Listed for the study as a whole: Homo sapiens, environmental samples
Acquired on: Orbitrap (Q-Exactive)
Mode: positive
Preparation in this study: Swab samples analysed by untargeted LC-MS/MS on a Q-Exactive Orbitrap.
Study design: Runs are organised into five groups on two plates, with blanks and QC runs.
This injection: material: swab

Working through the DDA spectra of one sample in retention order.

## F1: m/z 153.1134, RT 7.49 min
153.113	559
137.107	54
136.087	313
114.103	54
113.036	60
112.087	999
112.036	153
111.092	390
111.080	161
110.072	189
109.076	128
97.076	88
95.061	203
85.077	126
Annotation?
Composition C7H13N4+; not identified further.

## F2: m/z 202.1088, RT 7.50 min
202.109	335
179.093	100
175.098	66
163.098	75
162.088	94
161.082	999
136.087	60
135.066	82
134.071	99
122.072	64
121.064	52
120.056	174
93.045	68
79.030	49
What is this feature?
Composition C10H12N5+; not identified further.

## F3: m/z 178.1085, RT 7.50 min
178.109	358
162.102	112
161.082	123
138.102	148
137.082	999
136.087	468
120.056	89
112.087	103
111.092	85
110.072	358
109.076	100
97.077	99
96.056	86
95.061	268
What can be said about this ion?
Composition C8H12N5+; not identified further.

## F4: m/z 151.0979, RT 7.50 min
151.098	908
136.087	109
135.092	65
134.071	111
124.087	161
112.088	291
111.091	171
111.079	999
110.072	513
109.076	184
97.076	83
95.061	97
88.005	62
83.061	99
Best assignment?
Composition C7H11N4+; not identified further.

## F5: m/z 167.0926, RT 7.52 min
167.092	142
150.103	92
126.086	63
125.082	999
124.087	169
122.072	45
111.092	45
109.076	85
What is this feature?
Likely formula C7H10N4O ([M+H]+, ion C7H11N4O+). Class: Organonitrogen compounds.
Candidates for C7H10N4O [M+H]+, with the chance of each: CC(=O)Nc1nc(C)nc(C)n1 (in silico), p=6% | CC(=O)Nc1nnc(C)c(C)n1 (in silico), p=5% | N-[6-(methylamino)pyrimidin-4-yl]acetamide, CNc1cc(NC(C)=O)ncn1, p=4% | other, p=85%

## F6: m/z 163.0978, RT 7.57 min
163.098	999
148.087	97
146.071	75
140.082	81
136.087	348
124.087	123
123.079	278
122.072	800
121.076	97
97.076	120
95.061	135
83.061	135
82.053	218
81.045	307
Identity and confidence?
Composition C8H11N4+; not identified further.

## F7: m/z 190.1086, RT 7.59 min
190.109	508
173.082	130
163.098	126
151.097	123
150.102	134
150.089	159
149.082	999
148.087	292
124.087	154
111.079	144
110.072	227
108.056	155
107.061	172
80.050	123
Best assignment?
Composition C9H12N5+; not identified further.

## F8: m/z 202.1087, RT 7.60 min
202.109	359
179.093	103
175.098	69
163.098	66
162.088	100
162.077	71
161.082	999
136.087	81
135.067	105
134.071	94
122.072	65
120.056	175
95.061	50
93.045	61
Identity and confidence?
Composition C10H12N5+; not identified further.

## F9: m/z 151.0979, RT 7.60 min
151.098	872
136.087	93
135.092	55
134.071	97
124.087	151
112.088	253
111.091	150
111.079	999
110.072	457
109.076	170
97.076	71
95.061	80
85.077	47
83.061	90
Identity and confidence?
Composition C7H11N4+; not identified further.

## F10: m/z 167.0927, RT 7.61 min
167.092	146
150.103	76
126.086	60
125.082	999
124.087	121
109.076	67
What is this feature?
Likely formula C7H10N4O ([M+H]+, ion C7H11N4O+). Class: Organonitrogen compounds.
Candidates for C7H10N4O [M+H]+, with the chance of each: CC(=O)Nc1nc(C)nc(C)n1 (in silico), p=6% | CC(=O)Nc1nnc(C)c(C)n1 (in silico), p=5% | N-[6-(methylamino)pyrimidin-4-yl]acetamide, CNc1cc(NC(C)=O)ncn1, p=4% | other, p=85%

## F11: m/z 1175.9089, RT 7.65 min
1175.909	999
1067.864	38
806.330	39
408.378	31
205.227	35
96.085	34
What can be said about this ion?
Unassigned.

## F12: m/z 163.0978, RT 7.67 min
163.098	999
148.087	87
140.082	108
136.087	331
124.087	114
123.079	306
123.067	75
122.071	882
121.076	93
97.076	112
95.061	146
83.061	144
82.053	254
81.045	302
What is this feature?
Composition C8H11N4+; not identified further.

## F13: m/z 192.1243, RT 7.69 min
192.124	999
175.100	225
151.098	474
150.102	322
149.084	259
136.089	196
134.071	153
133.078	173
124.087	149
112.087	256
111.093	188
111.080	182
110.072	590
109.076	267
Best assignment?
Composition C9H14N5+; not identified further.

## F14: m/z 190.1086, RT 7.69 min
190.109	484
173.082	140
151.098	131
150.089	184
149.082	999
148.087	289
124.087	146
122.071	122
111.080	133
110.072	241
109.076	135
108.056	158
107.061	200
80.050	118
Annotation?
Composition C9H12N5+; not identified further.

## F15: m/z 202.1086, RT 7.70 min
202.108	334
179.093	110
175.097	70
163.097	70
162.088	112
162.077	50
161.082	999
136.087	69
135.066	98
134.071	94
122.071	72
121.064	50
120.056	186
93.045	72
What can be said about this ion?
Composition C10H12N5+; not identified further.

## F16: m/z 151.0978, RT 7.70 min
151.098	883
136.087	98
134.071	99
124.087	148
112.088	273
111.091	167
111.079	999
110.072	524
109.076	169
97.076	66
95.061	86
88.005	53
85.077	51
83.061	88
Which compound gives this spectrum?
Composition C7H11N4+; not identified further.

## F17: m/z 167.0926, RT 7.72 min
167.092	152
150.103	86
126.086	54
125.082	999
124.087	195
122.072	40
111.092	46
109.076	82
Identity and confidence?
Likely formula C7H10N4O ([M+H]+, ion C7H11N4O+). Class: Organonitrogen compounds.
Candidates for C7H10N4O [M+H]+, with the chance of each: CC(=O)Nc1nc(C)nc(C)n1 (in silico), p=6% | CC(=O)Nc1nnc(C)c(C)n1 (in silico), p=5% | N-[6-(methylamino)pyrimidin-4-yl]acetamide, CNc1cc(NC(C)=O)ncn1, p=4% | other, p=85%

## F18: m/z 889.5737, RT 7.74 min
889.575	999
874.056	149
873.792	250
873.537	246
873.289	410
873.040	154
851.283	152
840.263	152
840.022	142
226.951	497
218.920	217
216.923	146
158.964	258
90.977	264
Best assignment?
No confident match or formula.

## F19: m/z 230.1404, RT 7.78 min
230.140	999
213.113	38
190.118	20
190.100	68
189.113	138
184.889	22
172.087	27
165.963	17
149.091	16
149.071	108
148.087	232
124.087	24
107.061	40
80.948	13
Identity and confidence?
Composition C12H16N5+; not identified further.

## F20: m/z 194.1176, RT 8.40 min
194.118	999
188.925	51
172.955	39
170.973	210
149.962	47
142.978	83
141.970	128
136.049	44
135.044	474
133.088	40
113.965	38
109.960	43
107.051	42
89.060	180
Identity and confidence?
Composition C11H16NO2+; not identified further.

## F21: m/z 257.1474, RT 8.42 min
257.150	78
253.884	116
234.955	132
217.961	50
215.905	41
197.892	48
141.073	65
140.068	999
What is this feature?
Unassigned.

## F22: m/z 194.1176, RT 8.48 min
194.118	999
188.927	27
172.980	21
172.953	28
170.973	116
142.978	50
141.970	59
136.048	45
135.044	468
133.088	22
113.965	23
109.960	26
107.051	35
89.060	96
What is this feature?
Composition C11H16NO2+; not identified further.

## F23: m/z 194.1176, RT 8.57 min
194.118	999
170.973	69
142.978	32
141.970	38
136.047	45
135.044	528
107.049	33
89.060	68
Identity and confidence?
Composition C11H16NO2+; not identified further.

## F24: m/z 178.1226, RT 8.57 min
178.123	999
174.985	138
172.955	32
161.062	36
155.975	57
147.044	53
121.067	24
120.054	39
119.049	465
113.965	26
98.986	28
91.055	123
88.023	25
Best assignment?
Composition C11H16NO+; not identified further.

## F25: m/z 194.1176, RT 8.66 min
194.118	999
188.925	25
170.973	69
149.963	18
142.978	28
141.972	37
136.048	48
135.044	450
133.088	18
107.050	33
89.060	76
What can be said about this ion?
Composition C11H16NO2+; not identified further.

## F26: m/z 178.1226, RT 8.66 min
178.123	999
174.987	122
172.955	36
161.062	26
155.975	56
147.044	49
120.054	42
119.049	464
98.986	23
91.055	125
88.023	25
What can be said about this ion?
Composition C11H16NO+; not identified further.

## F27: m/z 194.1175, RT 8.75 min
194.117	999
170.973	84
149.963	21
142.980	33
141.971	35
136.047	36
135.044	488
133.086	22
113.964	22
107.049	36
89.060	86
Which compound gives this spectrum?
Composition C11H16NO2+; not identified further.

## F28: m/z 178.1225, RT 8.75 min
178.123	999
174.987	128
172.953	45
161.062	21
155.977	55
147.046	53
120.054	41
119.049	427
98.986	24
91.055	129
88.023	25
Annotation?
Composition C11H16NO+; not identified further.

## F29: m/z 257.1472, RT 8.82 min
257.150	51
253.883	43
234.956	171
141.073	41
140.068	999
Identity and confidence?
Composition C10H22N2NaO4+; not identified further. Class: Carboxylic acids and derivatives.

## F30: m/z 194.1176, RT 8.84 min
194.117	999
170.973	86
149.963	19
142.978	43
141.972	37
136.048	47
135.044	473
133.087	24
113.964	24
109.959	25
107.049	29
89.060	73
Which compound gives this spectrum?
Composition C11H16NO2+; not identified further.

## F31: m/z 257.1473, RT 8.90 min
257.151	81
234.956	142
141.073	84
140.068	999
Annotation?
Composition C10H22N2NaO4+; not identified further. Class: Carboxylic acids and derivatives.

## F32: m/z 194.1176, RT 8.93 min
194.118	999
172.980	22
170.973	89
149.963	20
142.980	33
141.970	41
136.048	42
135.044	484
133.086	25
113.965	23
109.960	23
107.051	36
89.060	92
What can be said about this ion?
Composition C11H16NO2+; not identified further.
